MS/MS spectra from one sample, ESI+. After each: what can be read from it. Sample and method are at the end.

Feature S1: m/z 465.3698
* m/z 50.9177 I 10
* m/z 91.9970 I 11
* m/z 175.1091 I 71 "C10H16NaO+"
* m/z 313.2493 I 167 "C20H34NaO+"
* m/z 465.3705 I 999 "C30H50NaO2+ (precursor)"
-> Composition C30H50NaO2+; not identified further. (p = 0.99). RT = 8.3 min

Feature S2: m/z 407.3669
* m/z 57.0703 I 128 "C4H9+"
* m/z 69.0702 I 480 "C5H9+"
* m/z 81.0700 I 999 "C6H9+"
* m/z 83.0856 I 248 "C6H11+"
* m/z 93.0697 I 193 "C7H9+"
* m/z 95.0855 I 871 "C7H11+"
* m/z 105.0698 I 176 "C8H9+"
* m/z 107.0854 I 455 "C8H11+"
* m/z 109.1011 I 823 "C8H13+"
* m/z 119.0855 I 326 "C9H11+"
* m/z 121.1011 I 586 "C9H13+"
* m/z 123.1168 I 522 "C9H15+"
* m/z 133.1012 I 262 "C10H13+"
* m/z 135.1167 I 408 "C10H15+"
* m/z 137.1325 I 302 "C10H17+"
* m/z 145.1010 I 264 "C11H13+"
* m/z 147.1167 I 378 "C11H15+"
* m/z 149.1326 I 267 "C11H17+"
* m/z 157.1011 I 139 "C12H13+"
* m/z 159.1168 I 290 "C12H15+"
* m/z 161.1325 I 397 "C12H17+"
* m/z 163.1479 I 114 "C12H19+"
* m/z 171.1165 I 113 "C13H15+"
* m/z 173.1324 I 241 "C13H17+"
* m/z 175.1488 I 193 "C13H19+"
* m/z 177.1637 I 159 "C13H21+"
* m/z 185.1321 I 184 "C14H17+"
* m/z 187.1480 I 259 "C14H19+"
* m/z 189.1634 I 163 "C14H21+"
* m/z 199.1479 I 121 "C15H19+"
* m/z 201.1632 I 144 "C15H21+"
* m/z 213.1633 I 135 "C16H21+"
* m/z 215.1790 I 155 "C16H23+"
* m/z 229.1952 I 161 "C17H25+"
* m/z 269.2259 I 120 "C20H29+"
* m/z 407.3675 I 987 "C30H47+ (precursor)"
-> Composition C30H47+; not identified further. (p = 0.97). RT = 8.4 min

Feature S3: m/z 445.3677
* m/z 55.9381 I 24
* m/z 57.0701 I 26
* m/z 69.0702 I 142 "C5H9+"
* m/z 81.0703 I 38
* m/z 83.0854 I 129 "C6H11+"
* m/z 91.8966 I 30
* m/z 95.0855 I 72 "C7H11+"
* m/z 97.1010 I 60 "C7H13+"
* m/z 113.9203 I 30
* m/z 126.9346 I 29
* m/z 149.0969 I 38
* m/z 165.0910 I 999 "C10H13O2+"
* m/z 168.2185 I 29
* m/z 177.0912 I 54 "C11H13O2+"
* m/z 191.1060 I 78 "C12H15O2+"
* m/z 205.1225 I 192 "C13H17O2+"
* m/z 231.1367 I 45
* m/z 390.8701 I 35
* m/z 427.3570 I 78 "C29H47O2+"
* m/z 428.3652 I 171 "C29H48O2+•"
-> Composition C29H49O3+; not identified further. Class: Prenol lipids. (p = 1.00). RT = 8.6 min

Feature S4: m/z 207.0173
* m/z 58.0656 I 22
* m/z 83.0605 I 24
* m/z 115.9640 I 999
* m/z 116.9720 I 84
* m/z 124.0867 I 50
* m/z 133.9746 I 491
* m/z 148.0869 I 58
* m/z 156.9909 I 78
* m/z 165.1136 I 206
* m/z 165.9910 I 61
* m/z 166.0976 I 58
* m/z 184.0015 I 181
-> Not annotated. RT = 8.9 min

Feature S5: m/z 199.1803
* m/z 74.0966 I 999 "C4H12N+"
* m/z 90.9767 I 360
* m/z 100.0756 I 377 "C5H10NO+"
* m/z 140.8626 I 64
* m/z 158.1541 I 260 "C9H20NO+"
* m/z 199.1806 I 564 "C11H23N2O+ (precursor)"
-> Ion C11H23N2O+, likely [M+H]+ of C11H22N2O; structure open. Class: Organic carbonic acids and derivatives. (p = 0.98). RT = 9.2 min.
Chance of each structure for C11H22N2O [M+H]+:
- 3-cyclohexyl-1,1-diethylurea, CCN(CC)C(=O)NC1CCCCC1 0.29
- other 0.71

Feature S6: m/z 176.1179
* m/z 134.0710 I 61 "C7H8N3+"
* m/z 135.0918 I 111 "C8H11N2+"
* m/z 136.0856 I 29
* m/z 148.0864 I 38 "C8H10N3+"
* m/z 153.9367 I 58
* m/z 176.1179 I 999 "C10H14N3+ (precursor)"
-> Composition C10H14N3+; not identified further. (p = 0.99). RT = 9.3 min

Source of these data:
Species: Rattus norvegicus
Mass spectrometer: maXis
Preparation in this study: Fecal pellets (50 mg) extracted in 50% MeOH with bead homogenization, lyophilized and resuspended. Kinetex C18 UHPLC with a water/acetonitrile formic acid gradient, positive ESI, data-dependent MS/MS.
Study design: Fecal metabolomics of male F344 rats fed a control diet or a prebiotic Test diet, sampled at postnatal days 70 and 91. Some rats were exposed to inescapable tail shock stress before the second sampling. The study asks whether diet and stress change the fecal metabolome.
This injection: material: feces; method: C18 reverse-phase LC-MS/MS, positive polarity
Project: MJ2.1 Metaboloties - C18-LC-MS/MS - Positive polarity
Tags: MJ2.1 metabolites
